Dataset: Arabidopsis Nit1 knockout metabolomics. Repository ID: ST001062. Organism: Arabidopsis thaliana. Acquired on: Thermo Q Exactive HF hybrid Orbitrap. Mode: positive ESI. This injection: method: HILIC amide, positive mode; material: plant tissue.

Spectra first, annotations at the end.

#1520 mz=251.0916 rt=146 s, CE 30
115.054	5
119.049	20	C8H7O+
147.044	34	C9H7O2+
164.047	8
175.039	150	C10H7O3+
207.065	141	C11H11O4+
236.068	19	C12H12O5+•
251.091	999	C13H15O5+ precursor
#1522 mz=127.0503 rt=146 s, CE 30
56.050	15	C3H6N+
82.029	19	C4H4NO+
84.045	76	C4H6NO+
109.040	74	C5H5N2O+
110.024	285	C5H4NO2+
127.050	999	C5H7N2O2+ precursor
#1529 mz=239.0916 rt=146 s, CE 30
91.054	73	C7H7+
95.049	308	C6H7O+
119.049	343	C8H7O+
137.060	36
139.076	92	C8H11O2+
147.044	999	C9H7O2+
151.076	44	C9H11O2+
179.070	347	C10H11O3+
239.091	68	C12H15O5+ precursor
#1530 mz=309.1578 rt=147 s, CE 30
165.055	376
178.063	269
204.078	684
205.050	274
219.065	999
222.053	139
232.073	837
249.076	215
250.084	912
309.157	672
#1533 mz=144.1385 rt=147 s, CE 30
57.070	35	C4H9+
62.929	8
70.065	60	C4H8N+
88.076	160	C4H10NO+
98.060	8
102.091	12	C5H12NO+
111.892	6
113.981	7
121.966	82
144.138	999	C8H18NO+ precursor
#1547 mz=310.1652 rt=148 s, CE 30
175.039	30
207.065	37
251.092	999	C13H15O5+ (*CCOC(=O)C=Cc1cc(OC)c(O)c(OC)c1)
310.165	115	C16H24NO5+ precursor
#1590 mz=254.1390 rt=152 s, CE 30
151.039	53	C8H7O3+
195.065	999	C10H11O4+
254.139	168	C13H20NO4+ precursor
#1618 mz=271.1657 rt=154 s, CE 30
70.065	139	C4H8N+
83.049	35
86.097	82	C5H12N+
116.071	999	C5H10NO2+
128.107	190	C7H14NO+
156.102	37
#1622 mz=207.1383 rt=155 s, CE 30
81.070	535	C6H9+
107.086	999	C8H11+
123.081	260	C8H11O+
147.117	528	C11H15+
149.096	620	C10H13O+
151.076	209	C9H11O2+
165.128	718	C11H17O+
175.039	351
189.128	307	C13H17O+
207.138	829	C13H19O2+ precursor
#1629 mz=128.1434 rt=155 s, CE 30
55.055	197	C4H7+
82.065	86
83.086	491	C6H11+
111.027	89
128.143	999	C8H18N+ precursor
#1632 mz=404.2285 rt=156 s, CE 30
85.029	218	C4H5O2+
107.086	348	C8H11+
123.081	221	C8H11O+
147.117	201	C11H15+
149.096	314	C10H13O+
165.128	504	C11H17O+
183.138	269	C11H19O2+
189.128	243	C13H17O+
207.066	382	C11H11O4+
207.138	999	C13H19O2+
#1633 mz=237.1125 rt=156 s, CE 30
83.049	164	C5H7O+
85.029	999	C4H5O2+
125.060	285	C7H9O2+
135.081	372	C9H11O+
153.091	289	C9H13O2+
177.091	521	C11H13O2+
191.107	141	C12H15O2+
209.117	364	C12H17O3+
219.102	414	C13H15O3+
237.112	230	C13H17O4+ precursor
#1634 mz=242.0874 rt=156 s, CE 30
57.034	58	C3H5O+
101.024	81	C4H5O3+
115.039	252	C5H7O3+
129.018	291	C5H5O4+
143.034	220	C6H7O4+
157.013	212	C6H5O5+
161.045	403	C6H9O5+
171.029	55	C7H7O5+
189.040	999	C7H9O6+
207.050	55	C7H11O7+
#1655 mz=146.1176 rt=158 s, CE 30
55.055	94	C4H7+
61.011	77
82.065	72	C5H8N+
86.097	999	C5H12N+
87.027	68
98.061	36
101.042	65
114.092	132	C6H12NO+
121.967	69
146.118	109	C7H16NO2+ precursor
#1662 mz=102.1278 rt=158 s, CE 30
58.065	55	C3H8N+
72.081	32	C4H10N+
74.096	164	C4H12N+
102.128	999	C6H16N+ precursor
#1672 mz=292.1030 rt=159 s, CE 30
69.034	77	C4H5O+
85.029	758	C4H5O2+
97.029	137	C5H5O2+
99.044	115	C5H7O2+
113.023	999	C5H5O3+
127.039	214	C6H7O3+
130.050	78
145.050	485	C6H9O4+
163.060	128	C6H11O5+
180.087	128	C6H14NO5+
#1692 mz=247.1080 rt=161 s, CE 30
130.065	288	C9H8N+ indolylmethyl (quinolinium)
146.060	147	C9H8NO+
159.092	754	C10H11N2+ tryptophan immonium
170.060	86	C11H8NO+
187.087	135	C11H11N2O+
188.071	999	C11H10NO2+ (*C(Cc1c[nH]c2ccccc12)C(=O)O)
201.102	769	C12H13N2O+
205.097	234	C11H13N2O2+
229.097	86	C13H13N2O2+
247.108	63	C13H15N2O3+ precursor
#1698 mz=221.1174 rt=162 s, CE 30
109.028	104	C6H5O2+
133.101	129	C10H13+
141.002	91
161.096	660	C11H13O+
165.055	124	C9H9O3+
175.112	152	C12H15O+
179.107	999	C11H15O2+
185.097	125	C13H13O+
203.107	292	C13H15O2+
221.117	520	C13H17O3+ precursor
#1705 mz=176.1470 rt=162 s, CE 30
55.055	66	C4H7+
61.011	372	C2H5S+
69.070	999	C5H9+
111.117	62	C8H15+
132.081	97
159.120	599	C9H19S+
176.147	854	C9H22NS+ precursor
#1715 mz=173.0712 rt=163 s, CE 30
133.052	999	C8H7NO+•
145.076	65	C9H9N2+
146.060	338	C9H8NO+
164.071	46
173.071	700	C10H9N2O+ precursor

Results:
1520 (251.0916): Composition C13H15O5+; not identified further.
1522 (127.0503): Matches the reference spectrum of Thymine. Formula C5H6N2O2, ion [M+H]+, structure Oc1ncc(C)c(O)n1.
1529 (239.0916): Composition C12H15O5+; not identified further.
1530 (309.1578): No annotation.
1533 (144.1385): Ion C8H18NO+, likely [M+H]+ of C8H17NO; structure open.
1547 (310.1652): [M]+ of C16H24NO5: Sinapine, COc1cc(C=CC(=O)OCC[N+](C)(C)C)cc(OC)c1O.
Ranked candidates for C16H24NO5 [M]+: Sinapine, COc1cc(C=CC(=O)OCC[N+](C)(C)C)cc(OC)c1O, p=94%; none of these, p=6%
1590 (254.1390): Ion C13H20NO4+, likely [M]+ of C13H20NO4; structure open.
Ranked candidates for C13H20NO4 [M]+: 2-(4-hydroxy-3-methoxybenzoyl)oxyethyl-trimethylazanium, COc1cc(C(=O)OCC[N+](C)(C)C)ccc1O (in silico), p=15%; none of these, p=85%
1618 (271.1657): Ion C13H23N2O4+, likely [M+H]+ of C13H22N2O4; structure open.
Ranked candidates for C13H22N2O4 [M+H]+: CC(=O)NC(CC(C)C)C(=O)N1CCCC1C(=O)O, p=10%; CCC(C)C(NC(C)=O)C(=O)N1CCCC1C(=O)O (in silico), p=7%; none of these, p=83%
1622 (207.1383): Composition C13H19O2+; not identified further. Possibly an in-source product of 1632.
1629 (128.1434): Composition C8H18N+; not identified further.
1632 (404.2285): Ion C19H34NO8+, likely [M+NH4]+ of C19H30O8; structure open.
Ranked candidates for C19H30O8 [M+NH4]+: CC(=O)C=CC12OC1(C)CC(OC1OC(CO)C(O)C(O)C1O)CC2(C)C, p=9%; Sonchuionoside C, CC(=O)C=CC1=C(C)C(O)C(OC2OC(CO)C(O)C(O)C2O)CC1(C)C, p=3%; none of these, p=88%
1633 (237.1125): Ion C13H17O4+, likely [M+H]+ of C13H16O4; structure open.
Ranked candidates for C13H16O4 [M+H]+: CC1(C)CC(=O)C2=C(C1)OC1OC(=O)CC21C, p=8%; CC1(C)CC(=O)C2=C(C1)OC1(C)OC(=O)CC21, p=5%; none of these, p=87%
1634 (242.0874): Ion C7H16NO8+, likely [M+NH4]+ of C7H12O8; structure open.
Ranked candidates for C7H12O8 [M+NH4]+: 2,3,5-trihydroxy-4-methoxyhexanedioic acid, COC(C(O)C(=O)O)C(O)C(O)C(=O)O, p=7%; 3,4,5,6-tetrahydroxy-4-methoxyoxane-2-carboxylic acid, COC1(O)C(O)C(O)OC(C(=O)O)C1O, p=4%; 3,4,5,6-tetrahydroxy-3-methoxyoxane-2-carboxylic acid, COC1(O)C(C(=O)O)OC(O)C(O)C1O, p=4%; 2,3,4-trihydroxy-5-methoxyhexanedioic acid, COC(C(=O)O)C(O)C(O)C(O)C(=O)O (in silico), p=3%; none of these, p=82%
1655 (146.1176): Composition C7H16NO2+; not identified further. Class: Carboxylic acids and derivatives.
1662 (102.1278): Ion C6H16N+, likely [M+H]+ of C6H15N; structure open.
Ranked candidates for C6H15N [M+H]+: Triethylamine, CCN(CC)CC, p=45%; none of these, p=55%
1672 (292.1030): Composition C11H18NO8+; not identified further. Class: Organooxygen compounds.
1692 (247.1080): C13H14N2O3, seen as [M+H]+. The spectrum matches N-Acetyltryptophan, CC(O)=NC(Cc1c[nH]c2ccccc12)C(=O)O (MSI level 2).
1698 (221.1174): Composition C13H17O3+; not identified further.
1705 (176.1470): Composition C9H22NS+; not identified further.
1715 (173.0712): Composition C10H9N2O+; not identified further. Class: Indoles and derivatives.
